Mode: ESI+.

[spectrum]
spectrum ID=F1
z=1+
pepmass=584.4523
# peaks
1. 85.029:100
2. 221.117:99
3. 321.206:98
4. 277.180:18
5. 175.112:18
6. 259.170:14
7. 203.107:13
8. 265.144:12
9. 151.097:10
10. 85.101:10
The ion is C33H62NO7+. Estimated probability 0.93. tR 11.6 min.
Peaks: m/z 85.029 C4H5O2+; m/z 85.101 C6H13+; m/z 151.097 C6H15O4+; m/z 175.112 C12H15O+; m/z 203.107 C13H15O2+; m/z 221.117 C13H17O3+; m/z 259.170 C17H23O2+; m/z 265.144 C15H21O4+; m/z 277.180 C17H25O3+; m/z 321.206 C19H29O4+

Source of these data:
Source given for the study: environmental samples
Instrument: Q Exactive
This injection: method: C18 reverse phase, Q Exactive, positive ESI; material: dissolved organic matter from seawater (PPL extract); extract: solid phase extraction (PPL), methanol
Dataset: Lab ETNP 2017 and 2018
